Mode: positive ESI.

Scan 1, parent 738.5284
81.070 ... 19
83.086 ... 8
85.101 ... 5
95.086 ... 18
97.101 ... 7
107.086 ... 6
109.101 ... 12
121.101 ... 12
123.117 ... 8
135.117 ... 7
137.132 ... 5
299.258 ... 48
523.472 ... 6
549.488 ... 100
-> PG 32:1, C38H73O10P, [M+NH4]+; phosphatidylglycerol (or its isomer BMP) by its class-specific fragments. Only the total of carbons and double bonds is known. Retention time: 6.6 min.
Assigned peaks: m/z 81.070 C6H9+ | m/z 83.086 C6H11+ | m/z 85.101 C6H13+ | m/z 95.086 C7H11+ | m/z 97.101 C7H13+ | m/z 107.086 C8H11+ | m/z 109.101 C8H13+ | m/z 121.101 C9H13+ | m/z 123.117 C9H15+ | m/z 135.117 C10H15+ | m/z 137.132 C10H17+ | m/z 299.258 C18H35O3+ | m/z 523.472 C33H63O4+ | m/z 549.488 C35H65O4+

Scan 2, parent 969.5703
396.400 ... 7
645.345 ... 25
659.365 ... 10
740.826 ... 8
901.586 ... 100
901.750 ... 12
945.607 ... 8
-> Unknown. Retention time: 6.7 min.

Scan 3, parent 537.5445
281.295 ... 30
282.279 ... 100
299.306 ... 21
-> Unassigned. Retention time: 7.2 min.

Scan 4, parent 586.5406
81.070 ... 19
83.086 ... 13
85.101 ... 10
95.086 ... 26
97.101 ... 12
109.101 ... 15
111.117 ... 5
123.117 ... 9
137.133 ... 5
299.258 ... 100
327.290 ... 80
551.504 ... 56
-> Fragments are those of a diacylglycerol. Mass fits DG 15:0_17:0, C35H68O5, as [M+NH4]+. Retention time: 7.3 min.
Assigned peaks: m/z 81.070 C6H9+ | m/z 83.086 C6H11+ | m/z 85.101 C6H13+ | m/z 95.086 C7H11+ | m/z 97.101 C7H13+ | m/z 109.101 C8H13+ | m/z 111.117 C8H15+ | m/z 123.117 C9H15+ | m/z 137.133 C10H17+ | m/z 299.258 C18H35O3+ | m/z 327.290 C20H39O3+ | m/z 551.504 C35H67O4+ (H2O + NH3 lost)

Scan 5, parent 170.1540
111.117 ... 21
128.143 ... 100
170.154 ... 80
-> C10H20NO+; most likely C10H19NO as [M+H]+. No structure assigned. (p = 0.92). Retention time: 7.5 min.
Assigned peaks: m/z 111.117 C8H15+ (C2H5NO lost) | m/z 128.143 C8H18N+ (C2H2O lost) | m/z 170.154 C10H20NO+ precursor

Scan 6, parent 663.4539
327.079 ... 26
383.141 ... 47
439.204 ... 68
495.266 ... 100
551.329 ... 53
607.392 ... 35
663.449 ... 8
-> [M+H]+, C42H63O4P, CC(C)(C)c1cc(C(C)(C)C)ccc1OP(=O)(Oc1ccc(C(C)(C)C)cc1C(C)(C)C)Oc1ccc(C(C)(C)C)cc1C(C)(C)C, Tris(2,4-di-tert-butylphenyl)phosphate [level 2]. (Organic acids and derivatives > Organic phosphoric acids and derivatives). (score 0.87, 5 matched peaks). Retention time: 7.5 min.
Assigned peaks: m/z 383.141 C22H24O4P+ | m/z 439.204 C26H32O4P+ | m/z 495.266 C30H40O4P+ | m/z 551.329 C34H48O4P+ | m/z 607.392 C38H56O4P+ (C4H8 lost) | m/z 663.449 C42H64O4P+ precursor

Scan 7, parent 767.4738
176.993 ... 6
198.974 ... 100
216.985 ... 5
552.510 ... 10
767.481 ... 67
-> No confident match or formula. Retention time: 7.7 min.

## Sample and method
Organism or sample type: Bacillus subtilis
Acquired on: Q Exactive
Data set: Bacillus-Fungus interaction IV
